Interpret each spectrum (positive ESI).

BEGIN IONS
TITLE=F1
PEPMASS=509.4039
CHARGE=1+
75.0447 12 C3H7O2+
81.0705 8 C6H9+
83.0861 7 C6H11+
85.1017 26 C6H13+
89.0602 100
95.0860 10 C7H11+
97.1016 7 C7H13+
109.1015 8 C8H13+
131.0704 12 C6H11O3+
133.0860 59
177.1122 16
327.2890 21
342.3082 7
457.3522 7 C26H49O6+ (CH8O2 lost)
END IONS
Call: C27H57O8+; most likely C27H56O8 as [M+H]+. No structure assigned. Likely class: Organooxygen compounds. Estimated probability 0.96. Observed at 5.6 min.
Ranked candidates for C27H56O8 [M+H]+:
- CCCCCCCCCCCCCOCCOCCOCCOCCOCCOCCOCCO (0.13)
- CC(C)CCCCCCCCCCOCCOCCOCCOCCOCCOCCOCCO (0.09)
- other (0.78)

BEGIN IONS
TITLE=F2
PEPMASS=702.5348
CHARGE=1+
85.1017 25 C6H13+
87.0446 12 C4H7O2+
89.0602 100 C4H9O2+
90.0635 5
117.0912 10 C6H13O2+
133.0860 70 C6H13O3+
134.0894 4
177.1121 24 C8H17O4+
221.1381 5 C10H21O5+
271.2628 4 C17H35O2+
605.4230 20
606.4264 9
685.5101 6 C35H73O12+ (NH3 lost)
702.5365 6 C35H76NO12+ (precursor)
END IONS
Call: C35H76NO12+; most likely C35H72O12 as [M+NH4]+. No structure assigned. Likely class: Organooxygen compounds. Estimated probability 0.91. Observed at 5.5 min.
Ranked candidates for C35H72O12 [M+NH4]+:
- CCCCCCCCCCCCCOCCOCCOCCOCCOCCOCCOCCOCCOCCOCCOCCO (0.30)
- CC(C)CCCCCCCCCCOCCOCCOCCOCCOCCOCCOCCOCCOCCOCCOCCO (0.08)
- other (0.62)

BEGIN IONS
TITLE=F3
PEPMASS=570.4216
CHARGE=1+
75.0447 55 C3H7O2+
81.0704 16 C6H9+
89.0602 19 C4H9O2+
95.0859 20 C7H11+
129.0547 23 C6H9O3+
131.0703 67 C6H11O3+
149.0808 36 C6H13O4+
227.2003 77 C14H27O2+
313.2733 100 C19H37O3+
314.2767 26
387.3101 35
443.3361 19 C25H47O6+
517.3734 19 C28H53O8+ (2 H2O + NH3 lost)
535.3849 16 C28H55O9+ (H2O + NH3 lost)
END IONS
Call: C28H60NO10+; most likely C28H56O10 as [M+NH4]+. No structure assigned. Likely class: Glycerolipids. Estimated probability 0.99. Observed at 5.4 min.
Ranked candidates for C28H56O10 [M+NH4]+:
- CCCCCCCCCCCCCCCC(=O)OCC(O)COCC(O)COCC(O)COCC(O)CO (in silico) (0.18)
- other (0.82)

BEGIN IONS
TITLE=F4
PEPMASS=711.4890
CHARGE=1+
75.0447 84 C3H7O2+
81.0705 20 C6H9+
87.0446 20 C4H7O2+
95.0860 27 C7H11+
109.1015 20 C8H13+
113.0600 21 C6H9O2+
129.0548 38 C6H9O3+
131.0704 100 C6H11O3+
149.0809 56 C6H13O4+
205.1067 15 C9H17O5+
223.1170 14 C9H19O6+
341.3047 37 C21H41O3+
415.3416 14 C24H47O5+
471.3676 20 C27H51O6+
END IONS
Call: Ion formula C36H71O13+; adduct and structure open. This ion alone may not settle the call. Estimated probability 0.94. Observed at 5.5 min.

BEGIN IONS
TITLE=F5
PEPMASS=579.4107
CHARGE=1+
75.0447 80 C3H7O2+
81.0704 29 C6H9+
83.0861 16 C6H11+
95.0860 41 C7H11+
97.1016 17 C7H13+
109.1015 31 C8H13+
129.0547 23 C6H9O3+
131.0703 92 C6H11O3+
149.0808 39 C6H13O4+
247.2418 24 C18H31+
339.2891 100 C21H39O3+
340.2925 28
413.3257 50 C24H45O5+
469.3521 20 C27H49O6+
END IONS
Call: C30H59O10+; most likely C30H58O10 as [M+H]+. No structure assigned. Likely class: Glycerolipids. Estimated probability 0.99. Observed at 5.4 min.
Ranked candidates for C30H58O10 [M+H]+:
- CCCCCCCCC=CCCCCCCCC(=O)OCC(O)COCC(O)COCC(O)COCC(O)CO (0.30)
- CCCCCCCCCCCCCCCC=CC(=O)OC(CO)COC(CO)COC(CO)COC(CO)CO (0.08)
- other (0.62)

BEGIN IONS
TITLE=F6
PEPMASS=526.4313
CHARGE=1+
85.1017 26 C6H13+
89.0602 100
90.0635 8
97.1015 4 C7H13+
99.1173 4 C7H15+
117.0913 4 C6H13O2+
133.0860 67
134.0894 7
177.1120 23
221.1380 5
327.2009 14 C14H31O8+
328.2049 4
509.4042 16 C27H57O8+ (NH3 lost)
510.4090 10
END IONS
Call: C27H60NO8+; most likely C27H56O8 as [M+NH4]+. No structure assigned. Likely class: Organooxygen compounds. Estimated probability 0.94. Observed at 5.5 min.
Ranked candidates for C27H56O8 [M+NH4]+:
- CCCCCCCCCCCCCOCCOCCOCCOCCOCCOCCOCCO (0.19)
- CCCCCCCCCCCC(C)OCCOCCOCCOCCOCCOCCOCCO (in silico) (0.10)
- other (0.71)

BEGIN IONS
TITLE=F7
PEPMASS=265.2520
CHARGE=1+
81.0705 66 C6H9+
83.0861 53 C6H11+
95.0860 84 C7H11+
97.1016 51 C7H13+
107.0859 24 C8H11+
109.1015 58 C8H13+
111.1171 23 C8H15+
121.1013 38 C9H13+
123.1170 31 C9H15+
135.1169 40 C10H15+
149.1325 29 C11H17+
225.1272 42
247.2418 48 C18H31+ (H2O lost)
265.2523 100 C18H33O+ (precursor)
END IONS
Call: Ion formula C18H33O+; adduct and structure open. Likely class: Fatty Acyls. Estimated probability 1.00. Observed at 5.4 min.

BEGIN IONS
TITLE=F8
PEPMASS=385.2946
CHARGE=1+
75.0447 100 C3H7O2+
81.0705 67 C6H9+
83.0861 43 C6H11+
95.0860 53 C7H11+
97.1016 32 C7H13+
109.1015 29 C8H13+
111.0807 25 C7H11O+
121.1014 77 C9H13+
123.1170 30 C9H15+
131.0704 45 C6H11O3+
135.1169 60 C10H15+
149.1325 25 C11H17+
219.2106 39 C16H27+
385.2933 27 C22H41O5+ (precursor)
END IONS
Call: Ion formula probably C22H41O5+. Likely class: Glycerolipids. Estimated probability 0.78. Observed at 5.4 min.

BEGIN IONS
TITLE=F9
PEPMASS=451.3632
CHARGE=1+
81.0704 3
83.0861 3
85.1017 18 C6H13+
87.0446 3
89.0602 100
90.0635 5
95.0860 3
97.1016 4 C7H13+
109.1016 3
133.0860 43
134.0893 3
177.1122 11
283.1747 5 C12H27O7+
447.3459 3
END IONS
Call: Ion formula C24H51O7+; adduct and structure open. Likely class: Organooxygen compounds. Estimated probability 1.00. Observed at 5.4 min.

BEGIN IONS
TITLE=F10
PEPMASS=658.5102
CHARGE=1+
85.1018 19 C6H13+
87.0446 9 C4H7O2+
89.0603 100 C4H9O2+
90.0635 5
117.0913 8 C6H13O2+
133.0860 68 C6H13O3+
134.0894 4
177.1122 24 C8H17O4+
183.2109 4
221.1383 6 C10H21O5+
271.2630 4 C17H35O2+
459.2798 7
641.4845 7 C33H69O11+ (NH3 lost)
658.5100 4 C33H72NO11+ (precursor)
END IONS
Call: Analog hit: Polidocanol | CCCCCCCCCCCCOCCOCCOCCOCCOCCOCCOCCOCCOCCO | [M+NH4]+ | delta +58.0419 | +C3H6O. Likely C33H68O11, observed as [M+NH4]+. The formula is firmer than the structure. Observed at 5.6 min.

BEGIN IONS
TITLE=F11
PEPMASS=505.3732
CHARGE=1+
75.0447 42 C3H7O2+
81.0704 24 C6H9+
83.0861 13 C6H11+
95.0860 33 C7H11+
97.1016 14 C7H13+
109.1015 23 C8H13+
123.1169 13 C9H15+
131.0703 41 C6H11O3+
149.0808 18 C6H13O4+
247.2419 18 C18H31+
339.2891 100 C21H39O3+
340.2924 27
413.3257 21 C24H45O5+ (C3H8O3 lost)
469.3523 15 C27H49O6+ (2 H2O lost)
END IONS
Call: C27H53O8+; most likely C27H52O8 as [M+H]+. No structure assigned. Likely class: Glycerolipids. Estimated probability 0.99. Observed at 5.5 min.
Ranked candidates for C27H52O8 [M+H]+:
- CCCCCCCCC=CCCCCCCCC(=O)OCC(O)COCC(O)COCC(O)CO (0.21)
- CCCCCCCCC=CCCCCCCCC(=O)OC(COCC(O)CO)COCC(O)CO (0.03)
- other (0.76)

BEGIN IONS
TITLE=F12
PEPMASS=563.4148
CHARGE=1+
75.0447 95 C3H7O2+
81.0705 22 C6H9+
83.0861 15 C6H11+
87.0446 23 C4H7O2+
95.0860 31 C7H11+
97.1016 19 C7H13+
101.0601 14 C5H9O2+
109.1015 23 C8H13+
113.0600 17 C6H9O2+
129.0547 36 C6H9O3+
131.0704 100 C6H11O3+
149.0809 51 C6H13O4+
341.3047 56 C21H41O3+
342.3081 17
END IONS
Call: C30H59O9+; most likely C30H58O9 as [M+H]+. No structure assigned. Estimated probability 0.94. Observed at 5.6 min.

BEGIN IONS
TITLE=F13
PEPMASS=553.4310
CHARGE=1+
85.1018 24 C6H13+
87.0446 6 C4H7O2+
89.0602 100 C4H9O2+
90.0635 5
97.1016 3
99.1171 3
113.1327 3
117.0913 5 C6H13O2+
131.0704 5 C6H11O3+
133.0860 58 C6H13O3+
134.0894 4
177.1122 16 C8H17O4+
183.2107 3
447.3465 3
END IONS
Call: C29H61O9+; most likely C29H60O9 as [M+H]+. No structure assigned. Likely class: Organooxygen compounds. Estimated probability 0.93. Observed at 5.6 min.
Ranked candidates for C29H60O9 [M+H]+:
- CCCCCCCCCCCCCOCCOCCOCCOCCOCCOCCOCCOCCO (0.36)
- CC(C)CCCCCCCCCCOCCOCCOCCOCCOCCOCCOCCOCCO (0.05)
- other (0.59)

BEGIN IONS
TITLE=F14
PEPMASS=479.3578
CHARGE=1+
75.0447 48 C3H7O2+
81.0705 23 C6H9+
83.0861 18 C6H11+
85.1018 13 C6H13+
95.0860 34 C7H11+
97.1016 14 C7H13+
109.1015 23 C8H13+
129.0548 13 C6H9O3+
131.0704 42 C6H11O3+
149.0809 17 C6H13O4+
313.2734 100 C19H37O3+
314.2769 24
387.3103 21 C22H43O5+ (C3H8O3 lost)
443.3366 13 C25H47O6+ (2 H2O lost)
END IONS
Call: C25H51O8+; most likely C25H50O8 as [M+H]+. No structure assigned. Likely class: Glycerolipids. Estimated probability 0.99. Observed at 5.5 min.
Ranked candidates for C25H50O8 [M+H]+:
- 1,3-bis(2,3-dihydroxypropoxy)propan-2-yl hexadecanoate, CCCCCCCCCCCCCCCC(=O)OC(COCC(O)CO)COCC(O)CO (0.06)
- CCCCCCCCCCCCCCCC(=O)OCC(O)COCC(O)COCC(O)CO (in silico) (0.05)
- other (0.89)

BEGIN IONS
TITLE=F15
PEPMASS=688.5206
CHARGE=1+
85.1017 17 C6H13+
87.0446 9 C4H7O2+
89.0602 100 C4H9O2+
90.0635 4
97.1016 5 C7H13+
117.0912 9 C6H13O2+
133.0860 54 C6H13O3+
134.0893 4
177.1122 19 C8H17O4+
221.1379 4 C10H21O5+
257.2473 7 C16H33O2+
301.2733 4 C18H37O3+
606.4255 3
671.4952 4 C34H71O12+ (NH3 lost)
END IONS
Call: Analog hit: Polidocanol | CCCCCCCCCCCCOCCOCCOCCOCCOCCOCCOCCOCCOCCO | [M+NH4]+ | delta +88.0524 | +C4H8O2. Ion C34H74NO12+, neutral C34H70O12. The link is tentative. Observed at 5.5 min.

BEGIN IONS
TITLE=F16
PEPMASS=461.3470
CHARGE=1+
75.0447 100 C3H7O2+
81.0704 24 C6H9+
83.0861 17 C6H11+
85.1017 17 C6H13+
87.0446 28 C4H7O2+
89.0602 29
95.0860 35 C7H11+
109.1015 21 C8H13+
129.0547 32 C6H9O3+
131.0704 90 C6H11O3+
133.0859 16
149.0808 41 C6H13O4+
313.2733 73 C19H37O3+
314.2769 19
END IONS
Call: Ion formula C25H49O7+; adduct and structure open. Likely class: Glycerolipids. Estimated probability 0.95. Observed at 5.5 min.

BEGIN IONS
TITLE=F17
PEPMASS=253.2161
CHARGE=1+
81.0704 78 C6H9+
83.0860 28 C6H11+
95.0859 100 C7H11+
97.1016 27 C7H13+
109.1014 62 C8H13+
111.1171 16 C8H15+
121.1013 19 C9H13+
123.1169 30 C9H15+
133.1012 14 C10H13+
135.1168 21 C10H15+
137.1324 15 C10H17+
207.2106 18
217.1949 35 C16H25+ (2 H2O lost)
235.2054 27 C16H27O+ (H2O lost)
END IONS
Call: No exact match. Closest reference: FA 20:2 ([M+H]+ 309.2788), shifted by -56.0626 (-C4H8). Likely C16H28O2, observed as [M+H]+. Suggests C4H8 fewer (shorter chain). The formula is firmer than the structure. Observed at 5.4 min.

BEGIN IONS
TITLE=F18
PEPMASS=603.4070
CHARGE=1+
89.0602 1 C4H9O2+
319.1361 2 C12H24NaO8+
603.4072 100 C30H60NaO10+ (precursor)
END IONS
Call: C30H60NaO10+; most likely C30H60O10 as [M+Na]+. No structure assigned. Likely class: Glycerolipids. This ion alone may not settle the call. Estimated probability 0.93. Observed at 5.5 min.

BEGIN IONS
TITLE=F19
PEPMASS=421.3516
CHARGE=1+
85.1017 27 C6H13+
89.0602 100
90.0635 5
95.0860 5 C7H11+
133.0860 57
151.0966 5 C6H15O4+
152.9947 5
162.9789 5
177.1121 10
180.9896 27
195.1227 5 C8H19O5+
239.1488 21 C10H23O6+
313.2733 15
387.3102 10 C22H43O5+ (CH6O lost)
END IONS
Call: C23H49O6+; most likely C23H48O6 as [M+H]+. No structure assigned. Likely class: Organooxygen compounds. Estimated probability 0.99. Observed at 5.6 min.
Ranked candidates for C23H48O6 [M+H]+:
- 2-[2-[2-[2-(2-tridecoxyethoxy)ethoxy]ethoxy]ethoxy]ethanol, CCCCCCCCCCCCCOCCOCCOCCOCCOCCO (0.30)
- other (0.70)

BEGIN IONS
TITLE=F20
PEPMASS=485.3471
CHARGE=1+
75.0447 100 C3H7O2+
81.0704 34 C6H9+
87.0446 28 C4H7O2+
89.0602 35
95.0860 42 C7H11+
109.1015 29 C8H13+
129.0547 39 C6H9O3+
131.0703 100 C6H11O3+
133.0859 19
149.0808 50 C6H13O4+
149.1324 21 C11H17+
163.1481 19 C12H19+
337.2733 41 C21H37O3+
339.2890 49 C21H39O3+
END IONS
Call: C27H49O7+; most likely C27H48O7 as [M+H]+. No structure assigned. Estimated probability 0.91. Observed at 5.5 min.

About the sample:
Source: Homo sapiens
Instrument: Q Exactive
Preparation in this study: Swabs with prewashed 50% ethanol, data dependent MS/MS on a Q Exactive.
Material: skin or object surface swab
Extract: 50% ethanol swab
Data set: MS Group 4 Person 4.1 through 4.4
Repository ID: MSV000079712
